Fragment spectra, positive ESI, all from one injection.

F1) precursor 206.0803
118.0650 | 53.5% "C8H8N+ (piece *c1c[nH]c2ccccc12)"
123.9547 | 10.9%
130.0651 | 45.5% "C9H8N+ indolylmethyl (quinolinium)"
131.0729 | 1.8%
132.0807 | 9.5% "C9H10N+ (piece *Cc1c[nH]c2ccccc12)"
141.9652 | 1.7%
144.0808 | 10.5% "C10H10N+ (loss of CH2O3)"
146.0599 | 52.9% "C9H8NO+ (loss of C2H4O2)"
160.0756 | 93.7% "C10H10NO+ (loss of CH2O2)"
164.0211 | 2.1%
170.0600 | 24.1% "C11H8NO+ (loss of 2 H2O)"
188.0704 | 100.0% "C11H10NO2+ (loss of H2O)"
206.0810 | 72.0% "C11H12NO3+ precursor"
Which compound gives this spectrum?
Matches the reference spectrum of Indolelactic acid. Formula C11H11NO3, ion [M+H]+, structure c1cccc2c(CC(O)C(=O)O)c[nH]c12. Compound class: Organoheterocyclic compounds > Indoles and derivatives. It comes off at 224 s.

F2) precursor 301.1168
180.1018 | 2.1%
210.0911 | 2.2%
212.1073 | 1.9%
227.0820 | 4.3% "C13H11N2O2+ (loss of C3H6O2)"
227.1174 | 10.3% "C14H15N2O+ (loss of C2H2O3)"
238.0857 | 1.6%
240.0887 | 4.2%
241.0970 | 17.4% "C14H13N2O2+ (loss of C2H4O2)"
242.1044 | 1.9%
255.1125 | 100.0% "C15H15N2O2+ (loss of CH2O2)"
256.0955 | 3.5%
266.0807 | 2.1%
268.0841 | 1.8%
283.1071 | 15.6% "C16H15N2O3+ (loss of H2O)"
301.1181 | 4.2% "C16H17N2O4+ precursor"
What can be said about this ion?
Ion C16H17N2O4+, likely [M+H]+ of C16H16N2O4; structure open. Estimated probability 0.85. It comes off at 226 s.
Candidates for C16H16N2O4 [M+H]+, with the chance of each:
  C=CC1=C(C)C(=CC2=C(C)C(=CCC(=O)O)C(=O)N2)NC1=O (in silico) (5%)
  C=CC1=C(C)C(=O)NC1=CC1=C(C)C(=CCC(=O)O)C(=O)N1 (in silico) (5%)
  not listed (90%)

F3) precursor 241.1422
69.0335 | 29.7% "C4H5O+ (loss of C9H16O3)"
69.0700 | 33.0% "C5H9+ (loss of C8H12O4)"
81.0698 | 29.0% "C6H9+ (loss of C7H12O4)"
83.0490 | 26.0% "C5H7O+ (loss of C8H14O3)"
93.0699 | 39.0% "C7H9+ (loss of C6H12O4)"
95.0854 | 43.8% "C7H11+ (loss of C6H10O4)"
111.0804 | 47.7% "C7H11O+ (loss of C6H10O3)"
121.1013 | 34.4% "C9H13+ (loss of C4H8O4)"
129.0546 | 51.6% "C6H9O3+ (loss of C7H12O)"
129.0908 | 58.6% "C7H13O2+ (loss of C6H8O2)"
135.1167 | 30.4% "C10H15+ (loss of C3H6O4)"
139.0752 | 29.3% "C8H11O2+ (loss of C5H10O2)"
143.0701 | 34.0% "C7H11O3+ (loss of C6H10O)"
157.0860 | 55.9% "C8H13O3+ (loss of C5H8O)"
167.1067 | 39.2% "C10H15O2+ (loss of C3H6O2)"
177.1273 | 35.2% "C12H17O+ (loss of CH2O2 + H2O)"
195.1374 | 46.4% "C12H19O2+ (loss of CH2O2)"
241.1420 | 100.0% "C13H21O4+ precursor"
Best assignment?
Ion C13H21O4+, likely [M+H]+ of C13H20O4; structure open. Estimated probability 0.88. It comes off at 229 s.

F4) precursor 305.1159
67.0545 | 1.1%
81.0698 | 1.9%
89.0370 | 1.1%
107.0856 | 1.2%
113.0599 | 3.7%
124.0761 | 1.5%
149.0959 | 1.6%
231.0800 | 13.8% "C17H11O+ (loss of C3H6O2)"
245.1275 | 3.5%
248.1038 | 2.0%
249.0909 | 100.0% "C17H13O2+ (loss of C3H4O)"
251.0872 | 1.5%
254.0966 | 1.5%
257.0960 | 21.5% "C19H13O+ (loss of CH4O2)"
269.0961 | 46.0% "C20H13O+ (loss of 2 H2O)"
287.1068 | 69.9% "C20H15O2+ (loss of H2O)"
287.1374 | 4.2%
305.1167 | 32.9% "C20H17O3+ precursor"
What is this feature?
The ion is best explained as C20H17O3+. It comes off at 236 s.

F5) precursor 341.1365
84.0808 | 3.9%
86.0965 | 5.6%
131.0489 | 1.9%
137.0597 | 100.0% "C8H9O2+"
154.1225 | 5.6%
163.0751 | 10.4% "C10H11O2+ (loss of C10H10O3)"
171.1485 | 3.3%
175.0753 | 23.7% "C11H11O2+ (loss of C9H10O3)"
185.0585 | 1.4%
191.0701 | 62.6% "C11H11O3+ (loss of C9H10O2)"
202.0840 | 14.1%
205.0858 | 59.8% "C12H13O3+ (loss of C8H8O2)"
209.0810 | 11.2% "C11H13O4+ (loss of C9H8O)"
217.0862 | 14.7% "C13H13O3+ (loss of C7H8O2)"
259.0746 | 1.7%
291.1005 | 2.4%
299.1273 | 4.4% "C18H19O4+ (loss of C2H2O)"
323.1297 | 4.9%
What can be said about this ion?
The ion is C20H21O5+. Estimated probability 1.00. It comes off at 240 s.

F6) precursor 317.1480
124.0755 | 1.3%
132.0807 | 2.0%
136.0758 | 4.7% "C8H10NO+ (loss of C9H11NO3)"
148.0756 | 100.0% "C9H10NO+ (loss of C8H11NO3)"
149.0838 | 2.3%
162.0910 | 3.1%
166.0862 | 87.0% "C9H12NO2+ (loss of C8H9NO2)"
174.0911 | 2.7%
176.0703 | 2.8%
177.0784 | 1.5%
178.0858 | 1.2%
194.0811 | 78.5% "C10H12NO3+ (loss of C7H9NO)"
229.1332 | 9.2% "C14H17N2O+ (loss of C3H4O3)"
257.1282 | 8.4% "C15H17N2O2+ (loss of C2H4O2)"
271.1437 | 22.3% "C16H19N2O2+ (loss of CH2O2)"
281.1271 | 1.5%
289.1543 | 1.8%
299.1378 | 5.7% "C17H19N2O3+ (loss of H2O)"
What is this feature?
The ion is C17H21N2O4+. Estimated probability 0.99. It comes off at 241 s.

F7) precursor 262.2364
70.0653 | 1.3%
71.0854 | 0.5%
88.0757 | 3.3% "C4H10NO+ (loss of C10H22O2)"
102.0912 | 3.3% "C5H12NO+ (loss of C9H20O2)"
144.0807 | 20.9%
145.0842 | 4.9%
175.0276 | 0.6%
200.2007 | 50.3% "C12H26NO+ (loss of C2H6O2)"
216.0990 | 1.5%
221.1145 | 0.7%
244.2270 | 4.3% "C14H30NO2+ (loss of H2O)"
262.2375 | 100.0% "C14H32NO3+ precursor"
Which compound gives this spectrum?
Ion C14H32NO3+, likely [M+H]+ of C14H31NO3; structure open. Likely class: Organonitrogen compounds. Estimated probability 0.95. It comes off at 241 s.
Candidates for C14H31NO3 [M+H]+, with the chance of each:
  2-[2-(2-hydroxyethoxy)ethyl-octylamino]ethanol, CCCCCCCCN(CCO)CCOCCO (49%)
  not listed (51%)

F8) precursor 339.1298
84.0806 | 2.3%
86.0965 | 2.9%
91.0542 | 4.2% "C7H7+"
124.0761 | 15.5% "C7H10NO+"
126.0220 | 4.3%
145.0496 | 2.8%
148.0034 | 3.5%
163.1116 | 2.9%
175.0385 | 3.4%
191.1062 | 2.1%
207.0648 | 8.1% "C11H11O4+ (loss of C6H9N2Na)"
207.9895 | 2.1%
210.1119 | 2.6%
217.0708 | 100.0% "C10H12NNaO3+•"
293.1267 | 2.7%
311.1364 | 10.3% "C16H20N2NaO3+ (loss of CO)"
318.0856 | 2.3%
339.1324 | 97.1% "C17H20N2NaO4+ precursor"
Annotation?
The ion is C17H20N2NaO4+. Another ion of the same compound would help confirm this. Estimated probability 0.97. It comes off at 242 s.

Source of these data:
Organism: Ursus arctos
Instrument: Q Exactive
Preparation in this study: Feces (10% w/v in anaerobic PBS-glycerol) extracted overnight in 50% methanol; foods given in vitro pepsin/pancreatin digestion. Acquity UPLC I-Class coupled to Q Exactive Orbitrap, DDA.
Material: feces
Extract: 50% methanol
Method: LC-MS/MS, Q Exactive, DDA
Title: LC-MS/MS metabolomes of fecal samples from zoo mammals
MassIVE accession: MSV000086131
